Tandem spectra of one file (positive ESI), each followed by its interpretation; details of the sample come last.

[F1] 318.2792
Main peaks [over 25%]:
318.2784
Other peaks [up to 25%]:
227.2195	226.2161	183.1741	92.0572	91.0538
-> Composition C21H36NO+; not identified further. Class: Benzene and substituted derivatives. Retention time: 7.0 min.
Fragment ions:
91.0538: C7H7+
226.2161: C14H28NO+ loss of C7H8
318.2784: precursor

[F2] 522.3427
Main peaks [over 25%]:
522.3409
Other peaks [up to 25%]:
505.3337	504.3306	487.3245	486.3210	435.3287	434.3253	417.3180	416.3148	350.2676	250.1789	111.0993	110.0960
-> Tentative composition C29H48NO7+. Retention time: 6.0 min.
Fragment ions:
110.0960: C7H12N+
416.3148: C26H42NO3+
434.3253: C26H44NO4+ loss of C3H4O3
486.3210: C29H44NO5+ loss of 2 H2O
504.3306: C29H46NO6+ loss of H2O
522.3409: precursor

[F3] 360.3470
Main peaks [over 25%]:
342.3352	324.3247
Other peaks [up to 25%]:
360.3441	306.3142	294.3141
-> Likely formula C21H45NO3 ([M+H]+, ion C21H46NO3+). Retention time: 5.5 min.
Fragment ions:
294.3141: C20H40N+ loss of CH6O3
306.3142: C21H40N+ loss of 3 H2O
324.3247: C21H42NO+ loss of 2 H2O
342.3352: C21H44NO2+ loss of H2O
360.3441: precursor

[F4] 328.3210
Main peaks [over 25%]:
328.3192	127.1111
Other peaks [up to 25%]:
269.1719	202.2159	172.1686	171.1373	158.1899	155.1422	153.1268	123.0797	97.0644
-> Composition C20H42NO2+; not identified further. Retention time: 6.5 min.
Fragment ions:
127.1111: C8H15O+
153.1268: C10H17O+
171.1373: C10H19O2+
172.1686: C10H22NO+
202.2159: C12H28NO+
328.3192: precursor

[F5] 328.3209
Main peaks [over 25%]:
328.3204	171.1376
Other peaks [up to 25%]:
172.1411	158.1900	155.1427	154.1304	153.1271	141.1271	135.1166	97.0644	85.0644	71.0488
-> Tentative composition C20H42NO2+. Retention time: 6.6 min.
Fragment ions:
71.0488: C4H7O+
85.0644: C5H9O+
153.1271: C10H17O+
155.1427: C10H19O+
158.1900: C10H24N+
171.1376: C10H19O2+
328.3204: precursor

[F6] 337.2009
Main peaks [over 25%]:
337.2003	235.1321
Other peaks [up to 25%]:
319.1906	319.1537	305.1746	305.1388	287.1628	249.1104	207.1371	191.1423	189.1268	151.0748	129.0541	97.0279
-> Composition C19H29O5+; not identified further. Retention time: 6.5 min.
Fragment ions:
97.0279: C5H5O2+
129.0541: C6H9O3+
151.0748: C9H11O2+
189.1268: C13H17O+
191.1423: C13H19O+
207.1371: C13H19O2+
235.1321: C14H19O3+
249.1104: C14H17O4+ loss of C5H12O
287.1628: C18H23O3+ loss of CH6O2
337.2003: precursor

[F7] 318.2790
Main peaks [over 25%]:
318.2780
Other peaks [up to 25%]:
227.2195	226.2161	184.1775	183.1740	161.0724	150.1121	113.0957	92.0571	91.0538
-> Composition C21H36NO+; not identified further. Class: Benzene and substituted derivatives. Retention time: 7.2 min.
Fragment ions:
91.0538: C7H7+
113.0957: C7H13O+
183.1740: C12H23O+
226.2161: C14H28NO+ loss of C7H8
318.2780: precursor

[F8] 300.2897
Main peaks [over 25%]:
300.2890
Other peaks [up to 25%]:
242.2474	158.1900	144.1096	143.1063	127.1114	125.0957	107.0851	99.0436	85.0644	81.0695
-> Composition C18H38NO2+; not identified further. Retention time: 5.6 min.
Fragment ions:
99.0436: C5H7O2+
107.0851: C8H11+
125.0957: C8H13O+
127.1114: C8H15O+
143.1063: C8H15O2+
158.1900: C10H24N+
300.2890: precursor

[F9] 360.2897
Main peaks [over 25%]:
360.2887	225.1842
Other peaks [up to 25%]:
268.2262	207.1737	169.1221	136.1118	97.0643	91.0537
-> Composition C23H38NO2+; not identified further. Class: Benzene and substituted derivatives. Retention time: 7.1 min.
Fragment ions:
91.0537: C7H7+
97.0643: C6H9O+
207.1737: C14H23O+
225.1842: C14H25O2+
268.2262: C16H30NO2+ loss of C7H8
360.2887: precursor

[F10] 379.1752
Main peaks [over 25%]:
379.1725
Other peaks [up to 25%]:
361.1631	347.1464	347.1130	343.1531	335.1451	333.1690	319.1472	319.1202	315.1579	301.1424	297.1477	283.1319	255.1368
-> Likely formula C20H26O7 ([M+H]+, ion C20H27O7+). Retention time: 5.5 min.
Fragment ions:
255.1368: C17H19O2+
283.1319: C18H19O3+ loss of C2H8O4
297.1477: C19H21O3+ loss of CH6O4
301.1424: C18H21O4+ loss of C2H6O3
315.1579: C19H23O4+ loss of CH2O2 + H2O
333.1690: C19H25O5+ loss of CH2O2
343.1531: C20H23O5+ loss of 2 H2O
347.1464: C19H23O6+ loss of CH4O
361.1631: C20H25O6+ loss of H2O
379.1725: precursor

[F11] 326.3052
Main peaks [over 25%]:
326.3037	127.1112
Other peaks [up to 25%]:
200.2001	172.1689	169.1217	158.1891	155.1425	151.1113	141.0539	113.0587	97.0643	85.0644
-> Composition C20H40NO2+; not identified further. Retention time: 6.7 min.
Fragment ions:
97.0643: C6H9O+
113.0587: C6H9O2+
127.1112: C8H15O+
151.1113: C10H15O+
155.1425: C10H19O+
169.1217: C10H17O2+
200.2001: C12H26NO+
326.3037: precursor

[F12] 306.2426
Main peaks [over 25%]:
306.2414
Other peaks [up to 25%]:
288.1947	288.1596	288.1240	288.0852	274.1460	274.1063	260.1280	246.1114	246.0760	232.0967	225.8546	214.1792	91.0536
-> Composition C19H32NO2+; not identified further. Retention time: 5.3 min.
Fragment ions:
91.0536: C7H7+
214.1792: C12H24NO2+ loss of C7H8
306.2414: precursor

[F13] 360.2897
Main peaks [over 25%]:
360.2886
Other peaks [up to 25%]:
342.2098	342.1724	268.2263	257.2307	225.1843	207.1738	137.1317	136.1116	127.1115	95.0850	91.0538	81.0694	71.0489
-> Likely formula C23H38NO2 ([M]+, ion C23H38NO2+). Retention time: 6.5 min.
Fragment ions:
81.0694: C6H9+
91.0538: C7H7+
95.0850: C7H11+
127.1115: C8H15O+
136.1116: C9H14N+
137.1317: C10H17+
207.1738: C14H23O+
225.1843: C14H25O2+
268.2263: C16H30NO2+ loss of C7H8
360.2886: precursor

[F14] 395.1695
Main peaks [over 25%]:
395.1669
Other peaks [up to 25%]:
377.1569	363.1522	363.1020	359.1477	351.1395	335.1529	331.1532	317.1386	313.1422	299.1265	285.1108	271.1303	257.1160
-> Likely formula C20H26O8 ([M+H]+, ion C20H27O8+). Retention time: 5.2 min.
Fragment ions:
257.1160: C16H17O3+
285.1108: C17H17O4+
299.1265: C18H19O4+ loss of C2H8O4
313.1422: C19H21O4+ loss of CH6O4
331.1532: C19H23O5+ loss of CH2O2 + H2O
359.1477: C20H23O6+ loss of 2 H2O
377.1569: C20H25O7+ loss of H2O
395.1669: precursor

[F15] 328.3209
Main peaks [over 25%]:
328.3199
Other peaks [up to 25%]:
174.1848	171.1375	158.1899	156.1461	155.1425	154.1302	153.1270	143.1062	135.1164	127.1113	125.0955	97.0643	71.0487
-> Tentative composition C20H42NO2+. Retention time: 6.8 min.
Fragment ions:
97.0643: C6H9O+
125.0955: C8H13O+
127.1113: C8H15O+
135.1164: C10H15+
143.1062: C8H15O2+
153.1270: C10H17O+
155.1425: C10H19O+
158.1899: C10H24N+
171.1375: C10H19O2+
174.1848: C10H24NO+
328.3199: precursor

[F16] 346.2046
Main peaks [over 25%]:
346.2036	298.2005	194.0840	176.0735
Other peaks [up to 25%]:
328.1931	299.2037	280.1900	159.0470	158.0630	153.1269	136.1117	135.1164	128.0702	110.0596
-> Tentative composition C17H32NO4S+. Retention time: 7.1 min.
Fragment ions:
110.0596: C6H8NO+
128.0702: C6H10NO2+
135.1164: C10H15+
158.0630: C7H12NOS+
159.0470: C7H11O2S+
176.0735: C7H14NO2S+
194.0840: C7H16NO3S+
298.2005: C16H28NO4+ loss of CH4S
328.1931: C17H30NO3S+ loss of H2O
346.2036: precursor

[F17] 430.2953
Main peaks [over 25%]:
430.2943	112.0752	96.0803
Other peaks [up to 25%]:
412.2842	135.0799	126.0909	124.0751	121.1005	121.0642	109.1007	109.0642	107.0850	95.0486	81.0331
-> Composition C26H40NO4+; not identified further. Retention time: 7.0 min.
Fragment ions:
81.0331: C5H5O+
95.0486: C6H7O+
96.0803: C6H10N+
107.0850: C8H11+
109.0642: C7H9O+
109.1007: C8H13+
112.0752: C6H10NO+
121.0642: C8H9O+
121.1005: C9H13+
124.0751: C7H10NO+
126.0909: C7H12NO+
135.0799: C9H11O+
412.2842: C26H38NO3+ loss of H2O
430.2943: precursor

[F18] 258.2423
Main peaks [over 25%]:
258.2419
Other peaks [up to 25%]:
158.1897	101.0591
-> Composition C15H32NO2+; not identified further. Retention time: 5.9 min.
Fragment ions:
101.0591: C5H9O2+
158.1897: C10H24N+
258.2419: precursor

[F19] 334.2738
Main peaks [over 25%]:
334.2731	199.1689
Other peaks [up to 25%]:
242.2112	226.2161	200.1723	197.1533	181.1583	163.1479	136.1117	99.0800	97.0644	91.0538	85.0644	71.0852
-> Composition C21H36NO2+; not identified further. Retention time: 5.7 min.
Fragment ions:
71.0852: C5H11+
85.0644: C5H9O+
91.0538: C7H7+
97.0644: C6H9O+
99.0800: C6H11O+
136.1117: C9H14N+
163.1479: C12H19+
181.1583: C12H21O+
197.1533: C12H21O2+
199.1689: C12H23O2+
226.2161: C14H28NO+
242.2112: C14H28NO2+ loss of C7H8
334.2731: precursor

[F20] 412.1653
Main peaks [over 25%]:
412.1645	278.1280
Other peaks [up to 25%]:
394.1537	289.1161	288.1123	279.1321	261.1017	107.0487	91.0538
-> Neutral formula C25H21N3O3 ([M+H]+); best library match Coelenteramide, SMILES O=C(Cc1ccc(O)cc1)Nc1ncc(-c2ccc(O)cc2)nc1Cc1ccccc1. Stereochemistry is not determined. Class: Benzenoids / Benzene and substituted derivatives. Retention time: 6.8 min.
Fragment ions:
91.0538: C7H7+ benzyl/tropylium
107.0487: C7H7O+ hydroxybenzyl
261.1017: C17H13N2O+
278.1280: C17H16N3O+
288.1123: C18H14N3O+
394.1537: C25H20N3O2+ loss of H2O
412.1645: precursor

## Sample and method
Source given for the study: environmental samples
Acquired on: LTQ Orbitrap Elite
Extract: PPL solid-phase extraction
Latitude and longitude as deposited: 32.58 N, 117.13 W
Setting: surf zone
Material: seawater or river water
Method: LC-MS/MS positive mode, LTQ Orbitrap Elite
Site: Imperial Beach
Project: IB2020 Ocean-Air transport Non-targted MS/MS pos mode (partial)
